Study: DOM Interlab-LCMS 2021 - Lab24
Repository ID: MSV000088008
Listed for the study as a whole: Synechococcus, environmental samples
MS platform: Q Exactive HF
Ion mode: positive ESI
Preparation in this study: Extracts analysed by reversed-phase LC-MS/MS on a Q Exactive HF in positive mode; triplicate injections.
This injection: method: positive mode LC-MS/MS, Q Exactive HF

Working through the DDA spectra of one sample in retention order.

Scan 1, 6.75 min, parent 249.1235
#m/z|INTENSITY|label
59.049|3|C3H7O+ (C10H10N2O2 lost)
72.081|2|C4H10N+ (C9H7NO3 lost)
86.096|1|C5H12N+ (C8H5NO3 lost)
111.044|1|C6H7O2+ (C7H10N2O lost)
120.081|1|C8H10N+ (C5H7NO3 lost)
137.060|3|C8H9O2+ (C5H8N2O lost)
161.096|2|C11H13O+ (C2H4N2O2 lost)
171.023|1|
187.123|7|C12H15N2+ (CH2O3 lost)
189.034|3|
202.086|2|C12H12NO2+ (CH5NO lost)
203.081|1|C11H11N2O2+ (C2H6O lost)
203.118|2|C12H15N2O+ (CH2O2 lost)
205.097|2|C11H13N2O2+ (C2H4O lost)
205.133|2|C12H17N2O+ (CO2 lost)
220.133|1|
221.129|2|C12H17N2O2+ (CO lost)
231.076|3|
231.113|9|C13H15N2O2+ (H2O lost)
232.096|1|C13H14NO3+ (NH3 lost)
232.133|2|
249.123|100|C13H17N2O3+ (precursor)
Interpretation: Tentative composition C13H17N2O3+.
Ranked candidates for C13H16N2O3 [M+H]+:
- CC(O)C(NCc1c[nH]c2ccccc12)C(=O)O (7%)
- CC1CC2NC(C(=O)O)C=C2C23C(=O)C2CNC13 (3%)
- none of these (90%)

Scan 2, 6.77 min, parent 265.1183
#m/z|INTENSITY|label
70.065|2|C4H8N+ (C9H9NO4 lost)
72.081|2|C4H10N+ (C9H7NO4 lost)
83.049|2|C5H7O+ (C8H10N2O3 lost)
86.097|7|C5H12N+ (C8H5NO4 lost)
97.028|2|C5H5O2+ (C8H12N2O2 lost)
103.039|2|C4H7O3+ (C9H10N2O lost)
115.039|4|C5H7O3+ (C8H10N2O lost)
122.071|2|
127.039|4|C6H7O3+ (C7H10N2O lost)
139.039|2|C7H7O3+ (C6H10N2O lost)
151.039|2|C8H7O3+ (C5H10N2O lost)
203.118|2|C12H15N2O+ (CH2O3 lost)
205.097|5|C11H13N2O2+ (C2H4O2 lost)
219.113|5|C12H15N2O2+ (CH2O2 lost)
221.129|2|C12H17N2O2+ (CO2 lost)
229.071|4|
229.097|2|C13H13N2O2+ (2 H2O lost)
247.070|2|
247.108|22|C13H15N2O3+ (H2O lost)
247.142|3|
248.092|2|C13H14NO4+ (NH3 lost)
265.117|100|C13H17N2O4+ (precursor)
Interpretation: The ion is C13H17N2O4+.

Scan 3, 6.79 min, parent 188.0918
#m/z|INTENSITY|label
60.045|12|C2H6NO+ (C6H8O3 lost)
82.065|7|C5H8N+ (C3H6O4 lost)
83.049|18|C5H7O+ (C3H7NO3 lost)
84.044|33|C4H6NO+ (C4H8O3 lost)
85.028|19|C4H5O2+ (C4H9NO2 lost)
86.060|9|C4H8NO+ (C4H6O3 lost)
98.060|5|C5H8NO+ (C3H6O3 lost)
100.076|6|C5H10NO+ (C3H4O3 lost)
110.060|17|C6H8NO+ (C2H6O3 lost)
111.044|57|C6H7O2+ (C2H7NO2 lost)
112.076|12|C6H10NO+ (C2H4O3 lost)
114.055|8|C5H8NO2+ (C3H6O2 lost)
126.055|47|C6H8NO2+ (C2H6O2 lost)
128.071|100|C6H10NO2+ (C2H4O2 lost)
129.055|16|C6H9O3+ (C2H5NO lost)
130.086|20|C6H12NO2+ (C2H2O2 lost)
146.081|25|C6H12NO3+ (C2H2O lost)
152.071|9|C8H10NO2+ (2 H2O lost)
156.066|10|C7H10NO3+ (CH4O lost)
170.081|72|C8H12NO3+ (H2O lost)
170.118|9|
188.092|43|C8H14NO4+ (precursor)
Interpretation: The ion is C8H14NO4+.

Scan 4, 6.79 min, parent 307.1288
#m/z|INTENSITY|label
85.028|1|C4H5O2+
98.060|1|C5H8NO+
127.039|1|C6H7O3+ (C9H12N2O2 lost)
194.129|1|
229.097|1|C13H13N2O2+ (C2H6O3 lost)
245.129|3|C14H17N2O2+ (CH2O3 lost)
247.107|1|C13H15N2O3+ (C2H4O2 lost)
257.112|1|C11H17N2O5+ (C4H2 lost)
261.123|2|C14H17N2O3+ (CH2O2 lost)
262.107|1|C14H16NO4+ (CH3NO lost)
263.101|1|
263.138|2|C14H19N2O3+ (CO2 lost)
263.175|3|
271.107|2|C15H15N2O3+ (2 H2O lost)
279.133|1|C14H19N2O4+ (CO lost)
289.081|2|
289.118|19|C15H17N2O4+ (H2O lost)
289.154|3|
290.102|1|C15H16NO5+ (NH3 lost)
290.139|1|
299.159|1|
307.128|100|C15H19N2O5+ (precursor)
Interpretation: The ion is C15H19N2O5+.

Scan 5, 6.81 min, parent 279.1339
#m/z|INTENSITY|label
57.070|5|C4H9+
85.028|3|
116.071|5|C5H10NO2+ (C9H9NO2 lost)
127.039|3|
136.076|5|C8H10NO+ (C6H9NO3 lost)
149.024|100|C8H5O3+ (C6H14N2O lost)
167.034|2|
233.129|2|
235.107|2|
261.087|5|
261.123|11|C14H17N2O3+ (H2O lost)
262.107|3|
279.133|89|C14H19N2O4+ (precursor)
Interpretation: The ion is C14H19N2O4+.

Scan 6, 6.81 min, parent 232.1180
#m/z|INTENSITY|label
84.045|9|C4H6NO+ (C6H12O4 lost)
85.028|11|C4H5O2+ (C6H13NO3 lost)
98.060|44|C5H8NO+ (C5H10O4 lost)
111.044|34|C6H7O2+ (C4H11NO3 lost)
113.060|20|C6H9O2+ (C4H9NO3 lost)
123.044|13|C7H7O2+ (C3H11NO3 lost)
126.055|27|C6H8NO2+ (C4H10O3 lost)
128.071|11|C6H10NO2+ (C4H8O3 lost)
138.055|33|C7H8NO2+ (C3H10O3 lost)
140.071|78|C7H10NO2+ (C3H8O3 lost)
141.055|32|C7H9O3+ (C3H9NO2 lost)
154.050|9|C7H8NO3+ (C3H10O2 lost)
154.086|14|C8H12NO2+ (C2H6O3 lost)
158.081|10|C7H12NO3+ (C3H6O2 lost)
168.066|12|C8H10NO3+ (C2H8O2 lost)
172.097|29|C8H14NO3+ (C2H4O2 lost)
173.081|8|C8H13O4+ (C2H5NO lost)
182.081|24|C9H12NO3+ (CH6O2 lost)
196.097|10|C10H14NO3+ (2 H2O lost)
200.092|22|C9H14NO4+ (CH4O lost)
214.107|21|C10H16NO4+ (H2O lost)
232.118|100|C10H18NO5+ (precursor)
Interpretation: The ion is C10H18NO5+.

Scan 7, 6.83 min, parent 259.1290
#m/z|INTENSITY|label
70.065|8|C4H8N+ (C7H11NO5 lost)
84.045|2|C4H6NO+ (C7H13NO4 lost)
84.081|2|C5H10N+ (C6H9NO5 lost)
86.096|4|C5H12N+ (C6H7NO5 lost)
102.055|3|C4H8NO2+ (C7H11NO3 lost)
111.044|3|C6H7O2+ (C5H12N2O3 lost)
116.071|3|C5H10NO2+ (C6H9NO3 lost)
129.055|3|C6H9O3+ (C5H10N2O2 lost)
130.086|15|C6H12NO2+ (C5H7NO3 lost)
138.055|6|C7H8NO2+ (C4H11NO3 lost)
147.065|2|C6H11O4+ (C5H8N2O lost)
184.084|5|C8H12N2O3+•
185.092|2|C8H13N2O3+ (C3H6O2 lost)
199.108|3|C9H15N2O3+ (C2H4O2 lost)
213.088|3|C9H13N2O4+ (C2H6O lost)
215.082|2|
223.108|3|C11H15N2O3+ (2 H2O lost)
227.103|2|C10H15N2O4+ (CH4O lost)
241.119|4|C11H17N2O4+ (H2O lost)
242.103|4|C11H16NO5+ (NH3 lost)
244.106|16|C10H16N2O5+•
259.129|100|C11H19N2O5+ (precursor)
Interpretation: Ion C11H19N2O5+, likely [M+H]+ of C11H18N2O5; structure open. Likely class: Carboxylic acids and derivatives.

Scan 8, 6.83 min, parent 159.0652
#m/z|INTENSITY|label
57.034|30|C3H5O+ (C4H6O3 lost)
57.070|14|C4H9+ (C3H2O4 lost)
71.049|50|C4H7O+ (C3H4O3 lost)
79.054|19|C6H7+ (CH4O4 lost)
81.033|13|C5H5O+ (C2H6O3 lost)
81.070|23|C6H9+ (CH2O4 lost)
85.028|48|C4H5O2+ (C3H6O2 lost)
89.060|30|C4H9O2+ (C3H2O2 lost)
95.049|25|C6H7O+ (CH2O2 + H2O lost)
95.086|69|
97.065|16|C6H9O+ (CH2O3 lost)
99.044|53|C5H7O2+ (C2H4O2 lost)
103.075|19|C5H11O2+ (C2O2 lost)
113.060|86|C6H9O2+ (CH2O2 lost)
113.096|25|
123.044|20|C7H7O2+ (2 H2O lost)
123.081|20|
127.039|19|C6H7O3+ (CH4O lost)
131.086|19|
141.055|36|C7H9O3+ (H2O lost)
141.091|34|
159.065|100|C7H11O4+ (precursor)
Interpretation: The ion is C7H11O4+.

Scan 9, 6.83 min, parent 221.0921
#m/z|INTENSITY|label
57.070|4|C4H9+ (C7H4N2O3 lost)
109.101|6|C8H13+ (C3N2O3 lost)
111.044|4|C6H7O2+ (C5H6N2O lost)
111.081|8|C7H11O+ (C4H2N2O2 lost)
129.074|5|
130.065|8|C9H8N+ (C2H5NO3 lost)
137.096|8|C9H13O+ (C2N2O2 lost)
153.091|5|C9H13O2+ (C2N2O lost)
158.060|20|C10H8NO+ (CH5NO2 lost)
161.096|11|
165.091|9|C10H13O2+ (CN2O lost)
171.085|13|
175.087|100|C10H11N2O+ (CH2O2 lost)
175.148|7|
189.034|7|
189.096|4|
193.097|5|C10H13N2O2+ (CO lost)
193.159|14|
203.082|21|C11H11N2O2+ (H2O lost)
203.118|7|
204.066|6|C11H10NO3+ (NH3 lost)
221.092|96|C11H13N2O3+ (precursor)
Interpretation: Ion C11H13N2O3+, likely [M+H]+ of C11H12N2O3; structure open.
Ranked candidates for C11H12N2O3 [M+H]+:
- Oxindolylalanine, NC(CC1C(=O)Nc2ccccc21)C(=O)O (47%)
- none of these (53%)

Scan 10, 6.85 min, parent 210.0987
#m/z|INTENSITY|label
83.049|3|C5H7O+ (C3H5N5O lost)
85.028|12|C4H5O2+ (C4H7N5 lost)
85.065|2|C5H9O+ (C3H3N5O lost)
87.044|16|C4H7O2+ (C4H5N5 lost)
99.044|6|C5H7O2+ (C3H5N5 lost)
101.060|3|C5H9O2+ (C3H3N5 lost)
111.044|2|
115.075|3|
129.055|3|
136.076|2|
143.070|7|
150.055|2|
150.092|3|
161.081|8|
164.071|4|
164.107|2|
182.081|4|
192.066|8|
192.102|9|
192.138|3|
195.075|8|C7H9N5O2+•
210.099|100|C8H12N5O2+ (precursor)
Interpretation: Ion C8H12N5O2+, likely [M+H]+ of C8H11N5O2; structure open.

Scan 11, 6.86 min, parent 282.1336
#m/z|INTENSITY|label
136.062|2|
149.096|4|C10H13O+ (C4H7NO4 lost)
151.076|4|C9H11O2+ (C5H9NO3 lost)
160.075|2|C10H10NO+ (C4H10O4 lost)
178.086|5|C10H12NO2+ (C4H8O3 lost)
191.107|4|C12H15O2+ (C2H5NO3 lost)
194.118|5|C11H16NO2+ (C3H4O3 lost)
218.117|2|C13H16NO2+ (CH2O2 + H2O lost)
222.112|2|C12H16NO3+ (C2H4O2 lost)
222.124|2|
224.092|7|C11H14NO4+ (C3H6O lost)
236.091|2|
236.128|14|C13H18NO3+ (CH2O2 lost)
240.123|4|C12H18NO4+ (C2H2O lost)
246.112|2|C14H16NO3+ (2 H2O lost)
246.133|3|
264.087|6|
264.122|8|
264.141|5|
264.159|5|
267.070|2|
282.133|100|C14H20NO5+ (precursor)
Interpretation: Ion C14H20NO5+, likely [M+H]+ of C14H19NO5; structure open.

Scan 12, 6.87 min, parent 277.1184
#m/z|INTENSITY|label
74.060|2|C3H8NO+
84.044|2|C4H6NO+ (C10H11NO3 lost)
84.081|1|C5H10N+ (C9H7NO4 lost)
86.096|1|C5H12N+ (C9H5NO4 lost)
115.039|1|C5H7O3+ (C9H10N2O lost)
139.039|1|C7H7O3+ (C7H10N2O lost)
144.065|2|C6H10NO3+ (C8H7NO lost)
176.092|6|
213.102|1|C13H13N2O+ (CH2O2 + H2O lost)
215.118|1|C13H15N2O+ (CH2O3 lost)
217.097|2|C12H13N2O2+ (C2H4O2 lost)
231.113|14|C13H15N2O2+ (CH2O2 lost)
233.128|4|C13H17N2O2+ (CO2 lost)
235.169|4|
245.113|1|
249.124|1|C13H17N2O3+ (CO lost)
259.071|1|
259.108|22|C14H15N2O3+ (H2O lost)
259.143|2|
260.091|2|C14H14NO4+ (NH3 lost)
260.128|2|
277.118|100|C14H17N2O4+ (precursor)
Interpretation: The ion is C14H17N2O4+.

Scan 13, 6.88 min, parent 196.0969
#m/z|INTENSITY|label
87.044|8|
89.060|6|
90.063|6|
91.054|3|C7H7+ benzyl/tropylium
119.049|12|C8H7O+ (C2H7NO2 lost)
129.055|3|
134.089|3|
136.076|100|C8H10NO+ tyrosine immonium
137.060|41|C8H9O2+ (C2H5NO lost)
147.044|13|C9H7O2+ (CH7NO lost)
147.065|5|
150.092|2|
164.071|5|
178.086|8|
178.123|2|
178.167|5|
179.070|43|C10H11O3+ (NH3 lost)
196.097|29|C10H14NO3+ (precursor)
Interpretation: [M+H]+ of Tyrosine methyl ester (C10H13NO3); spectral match. COC(=O)C(N)Cc1ccc(O)cc1

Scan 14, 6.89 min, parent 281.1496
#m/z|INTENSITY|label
72.081|5|C4H10N+
86.096|1|C5H12N+ (C9H9NO4 lost)
120.080|1|C8H10N+ (C6H11NO4 lost)
123.079|2|
136.076|5|C8H10NO+ (C6H11NO3 lost)
182.081|1|C9H12NO3+ (C5H9NO lost)
193.097|1|C10H13N2O2+ (C4H8O2 lost)
207.113|1|C11H15N2O2+ (C3H6O2 lost)
217.097|1|C12H13N2O2+ (C2H8O2 lost)
219.113|2|C12H15N2O2+ (C2H6O2 lost)
219.149|1|C13H19N2O+ (CH2O3 lost)
235.107|2|C12H15N2O3+ (C2H6O lost)
235.144|1|C13H19N2O2+ (CH2O2 lost)
237.123|1|C12H17N2O3+ (C2H4O lost)
245.092|2|
245.129|12|C14H17N2O2+ (2 H2O lost)
263.067|1|
263.103|7|
263.139|19|C14H19N2O3+ (H2O lost)
264.087|2|
264.122|1|
281.149|100|C14H21N2O4+ (precursor)
Interpretation: The ion is C14H21N2O4+.

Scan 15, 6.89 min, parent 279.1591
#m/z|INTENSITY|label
57.070|4|C4H9+
70.065|2|
85.028|2|
116.071|12|
127.039|2|
136.076|13|
149.023|100|C8H5O3+ (C8H18O lost)
167.034|3|
205.086|2|
217.097|2|
217.133|2|
229.097|2|
233.091|2|
233.129|3|
235.108|3|
243.114|3|
261.086|5|
261.123|16|
262.107|4|
Interpretation: Ion C16H23O4+, likely [M+H]+ of C16H22O4; structure open. Likely class: Benzene and substituted derivatives.
Ranked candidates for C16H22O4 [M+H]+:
- Dibutyl phthalate, CCCCOC(=O)c1ccccc1C(=O)OCCCC (32%)
- Octyl hydrogen phthalate, CCCCCCCCOC(=O)c1ccccc1C(=O)O (7%)
- Diisobutyl phthalate, CC(C)COC(=O)c1ccccc1C(=O)OCC(C)C (5%)
- Butyl isobutyl phthalate, CCCCOC(=O)c1ccccc1C(=O)OCC(C)C (3%)
- none of these (53%)

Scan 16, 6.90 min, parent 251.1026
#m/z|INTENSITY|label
59.049|2|C3H7O+ (C9H8N2O3 lost)
86.096|1|
88.039|2|C3H6NO2+ (C9H9NO2 lost)
98.984|1|
123.080|1|C8H11O+ (C4H4N2O3 lost)
139.039|2|C7H7O3+ (C5H8N2O lost)
146.060|11|C9H8NO+ (C3H7NO3 lost)
161.107|3|C10H13N2+ (C2H2O4 lost)
189.102|4|C11H13N2O+ (CH2O3 lost)
191.081|2|C10H11N2O2+ (C2H4O2 lost)
205.097|2|C11H13N2O2+ (CH2O2 lost)
207.113|3|C11H15N2O2+ (CO2 lost)
215.082|1|C12H11N2O2+ (2 H2O lost)
215.118|1|
219.114|2|
223.108|1|C11H15N2O3+ (CO lost)
233.055|1|
233.092|14|C12H13N2O3+ (H2O lost)
233.128|4|
234.076|1|C12H12NO4+ (NH3 lost)
234.112|2|
251.103|100|C12H15N2O4+ (precursor)
Interpretation: The ion is C12H15N2O4+.

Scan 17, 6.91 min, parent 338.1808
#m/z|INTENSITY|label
74.060|12|C3H8NO+
84.044|12|C4H6NO+
85.029|6|C4H5O2+
87.044|15|C4H7O2+
98.060|10|C5H8NO+
100.076|5|C5H10NO+
116.071|5|C5H10NO2+
128.071|14|C6H10NO2+
130.086|51|C6H12NO2+
142.086|10|C7H12NO2+ (C7H16O6 lost)
146.081|68|C6H12NO3+ (C8H16O5 lost)
148.097|5|C6H14NO3+ (C8H14O5 lost)
160.097|36|C7H14NO3+ (C7H14O5 lost)
174.113|6|C8H16NO3+ (C6H12O5 lost)
204.123|7|C9H18NO4+ (C5H10O4 lost)
274.128|7|C12H20NO6+ (C2H8O2 lost)
288.144|17|C13H22NO6+ (CH6O2 lost)
293.108|6|
306.155|100|C13H24NO7+ (CH4O lost)
320.113|9|
320.129|7|
320.151|7|
Interpretation: Ion C14H28NO8+, likely [M+H]+ of C14H27NO8; structure open. Likely class: Organooxygen compounds.

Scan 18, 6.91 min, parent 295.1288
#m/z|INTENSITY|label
72.081|2|C4H10N+
84.081|2|C5H10N+
86.096|3|C5H12N+
120.081|4|C8H10N+ (C6H9NO5 lost)
129.102|2|C6H13N2O+ (C8H6O4 lost)
136.075|2|C8H10NO+ (C6H9NO4 lost)
217.097|2|C12H13N2O2+ (C2H6O3 lost)
231.112|3|C13H15N2O2+ (CH2O2 + H2O lost)
233.092|2|C12H13N2O3+ (C2H6O2 lost)
233.128|4|C13H17N2O2+ (CH2O3 lost)
235.107|2|C12H15N2O3+ (C2H4O2 lost)
249.087|2|C12H13N2O4+ (C2H6O lost)
249.123|4|C13H17N2O3+ (CH2O2 lost)
250.107|2|C13H16NO4+ (CH3NO lost)
251.102|2|C12H15N2O4+ (C2H4O lost)
251.139|3|C13H19N2O3+ (CO2 lost)
259.108|4|C14H15N2O3+ (2 H2O lost)
277.081|6|
277.118|19|C14H17N2O4+ (H2O lost)
277.155|3|
278.102|3|C14H16NO5+ (NH3 lost)
295.128|100|C14H19N2O5+ (precursor)
Interpretation: The ion is C14H19N2O5+.

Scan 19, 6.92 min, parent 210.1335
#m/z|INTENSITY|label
59.049|11|C3H7O+ (C5H13NO4 lost)
83.049|17|C5H7O+ (C3H13NO4 lost)
85.028|73|C4H5O2+ (C4H15NO3 lost)
85.065|14|C5H9O+ (C3H11NO4 lost)
87.044|100|C4H7O2+ (C4H13NO3 lost)
99.044|31|C5H7O2+ (C3H13NO3 lost)
101.060|21|C5H9O2+ (C3H11NO3 lost)
111.044|14|C6H7O2+ (C2H13NO3 lost)
115.075|17|C6H11O2+ (C2H9NO3 lost)
129.055|29|C6H9O3+ (C2H11NO2 lost)
136.076|11|
143.070|41|C7H11O3+ (CH9NO2 lost)
150.055|11|
150.092|12|
161.081|50|C7H13O4+ (CH7NO lost)
164.071|18|
164.107|12|
178.086|10|
182.081|23|
192.065|38|
192.102|50|
192.138|14|
Interpretation: Ion C8H20NO5+, likely [M+NH4]+ of C8H16O5; structure open.

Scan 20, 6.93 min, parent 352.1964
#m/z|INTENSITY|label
74.060|23|C3H8NO+
84.045|10|C4H6NO+
86.060|10|C4H8NO+
88.076|12|C4H10NO+
98.060|25|C5H8NO+
102.055|10|C4H8NO2+
112.076|10|C6H10NO+
116.071|10|C5H10NO2+
118.086|33|C5H12NO2+
122.027|9|
128.070|8|C6H10NO2+
132.102|11|C6H14NO2+
136.075|9|C8H10NO+
142.086|24|C7H12NO2+
160.097|100|C7H14NO3+ (C8H16O5 lost)
174.113|65|C8H16NO3+ (C7H14O5 lost)
320.171|21|C14H26NO7+ (CH4O lost)
334.091|8|
334.127|9|
334.142|12|
334.165|10|
335.124|11|
Interpretation: Ion C15H30NO8+, likely [M+H]+ of C15H29NO8; structure open.

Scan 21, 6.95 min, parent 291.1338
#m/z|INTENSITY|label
86.096|3|C5H12N+
110.060|2|C6H8NO+ (C9H11NO3 lost)
111.044|2|C6H7O2+ (C9H12N2O2 lost)
205.097|5|C11H13N2O2+ (C4H6O2 lost)
206.106|3|C11H14N2O2+•
229.098|2|C13H13N2O2+ (C2H6O2 lost)
229.134|2|C14H17N2O+ (CH2O3 lost)
241.119|2|C11H17N2O4+ (C4H2 lost)
245.092|2|C13H13N2O3+ (C2H6O lost)
245.129|3|C14H17N2O2+ (CH2O2 lost)
247.108|2|C13H15N2O3+ (C2H4O lost)
247.144|4|C14H19N2O2+ (CO2 lost)
255.076|2|
255.113|2|C15H15N2O2+ (2 H2O lost)
259.129|3|
263.140|2|C14H19N2O3+ (CO lost)
273.052|2|
273.087|8|
273.123|13|C15H17N2O3+ (H2O lost)
274.107|2|C15H16NO4+ (NH3 lost)
274.143|2|
291.133|100|C15H19N2O4+ (precursor)
Interpretation: The ion is C15H19N2O4+.

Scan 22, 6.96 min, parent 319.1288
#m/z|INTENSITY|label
83.049|2|C5H7O+
85.028|1|C4H5O2+
102.055|1|C4H8NO2+
111.044|3|C6H7O2+
116.071|1|C5H10NO2+
129.055|1|C6H9O3+ (C10H10N2O2 lost)
136.076|2|C8H10NO+ (C8H9NO4 lost)
139.039|1|C7H7O3+ (C9H12N2O2 lost)
201.066|2|C11H9N2O2+ (C5H10O3 lost)
217.085|1|C13H13O3+ (C3H6N2O2 lost)
255.113|2|C15H15N2O2+ (CH2O2 + H2O lost)
257.128|2|C15H17N2O2+ (CH2O3 lost)
259.108|2|C14H15N2O3+ (C2H4O2 lost)
273.124|3|C15H17N2O3+ (CH2O2 lost)
275.139|3|C15H19N2O3+ (CO2 lost)
283.107|1|C16H15N2O3+ (2 H2O lost)
287.103|1|C15H15N2O4+ (CH4O lost)
287.123|1|
301.082|2|
301.119|14|C16H17N2O4+ (H2O lost)
301.155|5|
319.129|100|C16H19N2O5+ (precursor)
Interpretation: The ion is C16H19N2O5+.

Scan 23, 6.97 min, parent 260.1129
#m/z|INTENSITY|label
86.096|3|C5H12N+ (C6H6O6 lost)
129.102|4|
130.086|4|C6H12NO2+ (C5H6O4 lost)
136.076|3|C8H10NO+ (C3H8O5 lost)
140.071|2|C7H10NO2+ (C4H8O4 lost)
152.071|12|C8H10NO2+ (C3H8O4 lost)
154.086|7|C8H12NO2+ (C3H6O4 lost)
160.097|6|C7H14NO3+ (C4H4O3 lost)
161.128|3|
164.071|2|C9H10NO2+ (C2H8O4 lost)
168.066|3|C8H10NO3+ (C3H8O3 lost)
180.065|3|C9H10NO3+ (C2H8O3 lost)
182.081|10|C9H12NO3+ (C2H6O3 lost)
186.076|4|C8H12NO4+ (C3H6O2 lost)
200.092|6|C9H14NO4+ (C2H4O2 lost)
210.076|4|C10H12NO4+ (CH6O2 lost)
212.092|4|C10H14NO4+ (CH4O2 lost)
214.107|26|C10H16NO4+ (CH2O2 lost)
224.092|7|C11H14NO4+ (2 H2O lost)
242.104|6|
242.139|3|
260.113|100|C11H18NO6+ (precursor)
Interpretation: The ion is C11H18NO6+. Likely class: Carboxylic acids and derivatives.

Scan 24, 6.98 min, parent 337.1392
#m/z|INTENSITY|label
84.044|3|C4H6NO+
85.028|2|C4H5O2+
99.044|1|C5H7O2+
111.044|1|C6H7O2+
130.050|2|C5H8NO3+
144.065|2|C6H10NO3+ (C10H11NO3 lost)
155.034|5|C7H7O4+ (C9H14N2O2 lost)
162.112|1|C7H16NO3+ (C9H5NO3 lost)
259.107|1|C14H15N2O3+ (C2H6O3 lost)
273.123|2|C15H17N2O3+ (CH2O2 + H2O lost)
275.138|2|
277.119|2|C14H17N2O4+ (C2H4O2 lost)
291.099|2|C14H15N2O5+ (C2H6O lost)
291.134|4|C15H19N2O4+ (CH2O2 lost)
293.148|3|
301.119|4|C16H17N2O4+ (2 H2O lost)
305.114|3|C15H17N2O5+ (CH4O lost)
319.095|4|
319.129|18|C16H19N2O5+ (H2O lost)
319.164|4|
320.113|3|C16H18NO6+ (NH3 lost)
337.139|100|C16H21N2O6+ (precursor)
Interpretation: Ion C16H21N2O6+, likely [M+H]+ of C16H20N2O6; structure open.

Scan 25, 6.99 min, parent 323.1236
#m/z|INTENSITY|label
71.049|3|C4H7O+
85.029|2|C4H5O2+
86.096|1|C5H12N+
87.044|2|C4H7O2+
145.086|2|C7H13O3+ (C8H6N2O3 lost)
155.034|2|C7H7O4+ (C8H12N2O2 lost)
217.109|2|C13H15NO2+•
233.128|2|C13H17N2O2+ (C2H2O4 lost)
243.113|1|C14H15N2O2+ (CH4O4 lost)
243.141|6|
259.108|2|C14H15N2O3+ (CH2O2 + H2O lost)
261.123|6|C14H17N2O3+ (CH2O3 lost)
263.103|2|C13H15N2O4+ (C2H4O2 lost)
277.119|5|C14H17N2O4+ (CH2O2 lost)
279.133|3|C14H19N2O4+ (CO2 lost)
287.103|4|C15H15N2O4+ (2 H2O lost)
291.098|2|C14H15N2O5+ (CH4O lost)
305.077|2|
305.114|17|C15H17N2O5+ (H2O lost)
305.149|7|
306.097|3|C15H16NO6+ (NH3 lost)
323.124|100|C15H19N2O6+ (precursor)
Interpretation: The ion is C15H19N2O6+.
